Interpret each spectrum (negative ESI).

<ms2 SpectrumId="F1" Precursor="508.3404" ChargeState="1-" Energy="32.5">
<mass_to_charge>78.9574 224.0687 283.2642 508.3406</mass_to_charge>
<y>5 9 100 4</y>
<annotation>"" "C7H15NO5P-" "C18H35O2-" "precursor"</annotation>
</ms2>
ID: C25H51NO7P-; most likely C25H52NO7P as [M-H]-. No structure assigned. Estimated probability 0.99. RT = 144 s.
Possible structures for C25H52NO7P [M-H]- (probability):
  0.47 CCCCCCCCCCCCCCCCCC(=O)OCC(O)COP(=O)(O)OCCN(C)C
  0.53 none of these

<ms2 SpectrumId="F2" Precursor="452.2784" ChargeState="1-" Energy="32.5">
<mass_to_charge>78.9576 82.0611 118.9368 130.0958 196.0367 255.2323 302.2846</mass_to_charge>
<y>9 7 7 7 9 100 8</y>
<annotation>"" "" "" "" "" "C16H31O2-" ""</annotation>
</ms2>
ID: Fragments are those of a lysophosphatidylethanolamine. Mass fits LPE 16:0, C21H44NO7P, as [M-H]-. Branching and the place of the chain on the backbone are not determined. RT = 136 s

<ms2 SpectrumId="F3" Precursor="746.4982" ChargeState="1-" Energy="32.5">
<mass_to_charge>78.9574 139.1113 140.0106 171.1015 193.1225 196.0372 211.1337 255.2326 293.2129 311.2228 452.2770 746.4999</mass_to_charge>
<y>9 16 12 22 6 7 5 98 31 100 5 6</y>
<annotation>"" "" "C2H7NO4P-" "C9H15O3-" "C12H17O2-" "C5H11NO5P-" "C12H19O3-" "C16H31O2-" "" "C18H31O4-" "C21H43NO7P-" "precursor"</annotation>
</ms2>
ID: C39H73NO10P-; most likely C39H74NO10P as [M-H]-. No structure assigned. Estimated probability 0.99. RT = 160 s

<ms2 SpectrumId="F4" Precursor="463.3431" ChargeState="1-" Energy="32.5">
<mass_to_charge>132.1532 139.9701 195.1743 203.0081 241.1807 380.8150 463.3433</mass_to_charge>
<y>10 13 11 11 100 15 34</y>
<annotation>"" "" "C13H23O-" "" "C14H25O3-" "" "precursor"</annotation>
</ms2>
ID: Composition C28H47O5-; not identified further. Estimated probability 0.95. RT = 134 s.
Possible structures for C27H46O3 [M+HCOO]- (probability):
  0.13 7alpha,25-dihydroxycholesterol, CC(CCCC(C)(C)O)C1CCC2C3C(O)C=C4CC(O)CCC4(C)C3CCC12C
  0.03 cholest-5-ene-3beta,7alpha,26-triol, CC(CO)CCCC(C)C1CCC2C3C(O)C=C4CC(O)CCC4(C)C3CCC12C
  0.84 none of these

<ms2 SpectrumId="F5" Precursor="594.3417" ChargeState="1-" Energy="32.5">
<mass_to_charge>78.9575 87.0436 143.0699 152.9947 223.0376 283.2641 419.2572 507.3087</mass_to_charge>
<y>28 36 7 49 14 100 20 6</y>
<annotation>"" "" "" "C3H6O5P-" "C7H12O6P-" "C18H35O2-" "C21H40O6P-" "C25H48O8P- (loss of C3H5NO2)"</annotation>
</ms2>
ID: Composition C28H53NO10P-; not identified further. Estimated probability 1.00. RT = 141 s

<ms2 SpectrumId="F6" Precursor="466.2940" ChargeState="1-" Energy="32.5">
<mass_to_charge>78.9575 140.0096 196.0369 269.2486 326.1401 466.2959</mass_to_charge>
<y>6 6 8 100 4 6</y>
<annotation>"" "" "C5H11NO5P-" "C17H33O2-" "" "precursor"</annotation>
</ms2>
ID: LPE 17:0, C22H46NO7P, [M-H]-; lysophosphatidylethanolamine by its class-specific fragments. The spectrum gives chain length, not branching or attachment site. RT = 140 s

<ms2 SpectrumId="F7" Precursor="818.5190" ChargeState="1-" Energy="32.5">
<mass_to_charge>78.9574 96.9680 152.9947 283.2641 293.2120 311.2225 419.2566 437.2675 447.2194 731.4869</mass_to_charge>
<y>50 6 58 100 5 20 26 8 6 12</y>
<annotation>"" "" "C3H6O5P-" "C18H35O2-" "C18H29O3-" "C18H31O4-" "C21H40O6P-" "C21H42O7P-" "" "C39H72O10P- (loss of C3H5NO2)"</annotation>
</ms2>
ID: Composition C42H77NO12P-; not identified further. Estimated probability 0.96. RT = 154 s

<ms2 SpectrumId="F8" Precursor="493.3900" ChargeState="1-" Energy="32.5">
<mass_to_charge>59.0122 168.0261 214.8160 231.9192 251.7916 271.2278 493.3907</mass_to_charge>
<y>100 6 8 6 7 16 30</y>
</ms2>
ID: No confident match or formula. RT = 151 s

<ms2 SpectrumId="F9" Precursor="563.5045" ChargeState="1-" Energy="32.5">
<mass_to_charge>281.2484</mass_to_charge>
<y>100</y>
<annotation>"C18H33O2-"</annotation>
</ms2>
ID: Composition C36H67O4-; not identified further. Estimated probability 0.97. RT = 150 s

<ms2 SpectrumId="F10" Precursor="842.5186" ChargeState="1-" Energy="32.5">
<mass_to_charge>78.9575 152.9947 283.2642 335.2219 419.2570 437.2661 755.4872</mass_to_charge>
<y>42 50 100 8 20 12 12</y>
<annotation>"" "C3H6O5P-" "C18H35O2-" "C20H31O4-" "C21H40O6P-" "C21H42O7P-" "C41H72O10P- (loss of C3H5NO2)"</annotation>
</ms2>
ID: Composition C44H77NO12P-; not identified further. Estimated probability 0.98. RT = 163 s

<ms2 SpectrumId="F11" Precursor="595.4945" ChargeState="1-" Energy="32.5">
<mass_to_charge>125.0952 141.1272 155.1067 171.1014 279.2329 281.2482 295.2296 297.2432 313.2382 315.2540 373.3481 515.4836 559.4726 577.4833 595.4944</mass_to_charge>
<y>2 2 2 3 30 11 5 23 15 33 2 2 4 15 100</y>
<annotation>"" "" "C9H15O2-" "C9H15O3-" "C18H31O2-" "C18H33O2-" "" "C18H33O3-" "C18H33O4-" "C18H35O4-" "C26H45O-" "C35H63O2- (loss of CH4O4)" "C36H63O4- (loss of 2 H2O)" "C36H65O5- (loss of H2O)" "precursor"</annotation>
</ms2>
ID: Composition C36H67O6-; not identified further. Estimated probability 0.98. RT = 155 s

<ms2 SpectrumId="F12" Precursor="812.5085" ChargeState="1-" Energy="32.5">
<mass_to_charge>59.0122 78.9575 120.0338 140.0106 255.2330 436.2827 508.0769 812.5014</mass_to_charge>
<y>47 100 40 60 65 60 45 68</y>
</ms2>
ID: No confident match or formula. RT = 148 s

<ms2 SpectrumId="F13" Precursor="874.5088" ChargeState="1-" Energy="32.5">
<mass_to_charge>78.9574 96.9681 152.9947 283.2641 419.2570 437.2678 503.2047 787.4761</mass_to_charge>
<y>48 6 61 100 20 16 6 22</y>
<annotation>"" "" "C3H6O5P-" "C18H35O2-" "C21H40O6P-" "" "C23H36O10P-" "C41H72O12P- (loss of C3H5NO2)"</annotation>
</ms2>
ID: Composition C44H77NO14P-; not identified further. Class: Glycerophospholipids. Estimated probability 0.97. RT = 148 s

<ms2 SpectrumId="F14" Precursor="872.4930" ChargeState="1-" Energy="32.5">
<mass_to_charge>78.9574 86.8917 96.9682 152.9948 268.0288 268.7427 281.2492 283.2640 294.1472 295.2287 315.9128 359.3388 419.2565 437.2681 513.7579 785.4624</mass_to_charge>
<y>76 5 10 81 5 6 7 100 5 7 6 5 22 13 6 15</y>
<annotation>"" "" "" "C3H6O5P-" "" "" "" "C18H35O2-" "C12H25NO5P-" "" "" "" "C21H40O6P-" "C28H37O4-" "" ""</annotation>
</ms2>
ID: Composition C44H75NO14P-; not identified further. Estimated probability 0.93. RT = 146 s

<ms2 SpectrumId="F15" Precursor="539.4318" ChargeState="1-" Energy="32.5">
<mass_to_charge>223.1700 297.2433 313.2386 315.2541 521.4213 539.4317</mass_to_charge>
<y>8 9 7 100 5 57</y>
<annotation>"C14H23O2-" "C18H33O3-" "C18H33O4-" "C18H35O4-" "C32H57O5- (loss of H2O)" "precursor"</annotation>
</ms2>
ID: C32H59O6-; most likely C32H60O6 as [M-H]-. No structure assigned. Estimated probability 0.84. RT = 138 s

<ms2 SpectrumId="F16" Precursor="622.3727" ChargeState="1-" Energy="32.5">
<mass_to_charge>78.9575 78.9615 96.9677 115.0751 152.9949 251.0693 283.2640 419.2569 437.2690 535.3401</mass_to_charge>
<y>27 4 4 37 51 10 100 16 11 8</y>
<annotation>"" "" "" "" "C3H6O5P-" "C9H16O6P-" "C18H35O2-" "C21H40O6P-" "" "C27H52O8P- (loss of C3H5NO2)"</annotation>
</ms2>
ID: Level 3: PS 6:0_18:0 | C30H58NO10P | [M-H]-. RT = 151 s

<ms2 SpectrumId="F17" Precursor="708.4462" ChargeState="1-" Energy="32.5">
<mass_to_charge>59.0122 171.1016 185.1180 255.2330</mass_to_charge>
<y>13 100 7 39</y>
<annotation>"" "C9H15O3-" "C10H17O3-" "C16H31O2-"</annotation>
</ms2>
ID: [M+CH3COO]- of PC 25:1;O, C33H64NO9P. Estimated probability 0.93. RT = 142 s

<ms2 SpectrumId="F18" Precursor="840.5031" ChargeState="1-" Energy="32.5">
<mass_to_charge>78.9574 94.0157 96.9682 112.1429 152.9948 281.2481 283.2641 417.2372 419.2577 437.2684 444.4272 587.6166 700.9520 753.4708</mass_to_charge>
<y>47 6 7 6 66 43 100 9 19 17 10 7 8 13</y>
<annotation>"" "" "" "" "" "C18H33O2-" "C18H35O2-" "C19H39NaO6P-" "C28H35O3-" "C28H37O4-" "" "" "" "C41H70O10P- (loss of CH6NNaO2)"</annotation>
</ms2>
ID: Composition C42H76NNaO12P-; not identified further. Another ion of the same compound would help confirm this. Estimated probability 0.92. RT = 154 s

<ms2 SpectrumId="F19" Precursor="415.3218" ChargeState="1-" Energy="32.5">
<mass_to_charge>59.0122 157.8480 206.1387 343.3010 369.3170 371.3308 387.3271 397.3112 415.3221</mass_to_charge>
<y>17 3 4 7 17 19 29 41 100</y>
<annotation>"" "" "" "C24H39O- (loss of C3H4O2)" "" "C26H43O- (loss of CO2)" "C26H43O2- (loss of CO)" "C27H41O2- (loss of H2O)" "precursor"</annotation>
</ms2>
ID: Composition C27H43O3-; not identified further. Estimated probability 0.99. RT = 156 s

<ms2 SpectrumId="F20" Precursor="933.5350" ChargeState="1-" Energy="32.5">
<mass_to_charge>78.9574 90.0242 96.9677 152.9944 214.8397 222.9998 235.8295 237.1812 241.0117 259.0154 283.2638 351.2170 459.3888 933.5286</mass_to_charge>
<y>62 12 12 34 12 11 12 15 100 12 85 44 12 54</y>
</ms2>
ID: No annotation. RT = 150 s

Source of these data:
Organism: Homo sapiens
Mass spectrometer: Thermo Q Exactive Orbitrap
Material: whole blood
Method: reversed-phase C18, negative mode
Extract: methanol
Clinical group: healthy control
This injection: sample source: Whole blood; disease state: Healthy control
Title: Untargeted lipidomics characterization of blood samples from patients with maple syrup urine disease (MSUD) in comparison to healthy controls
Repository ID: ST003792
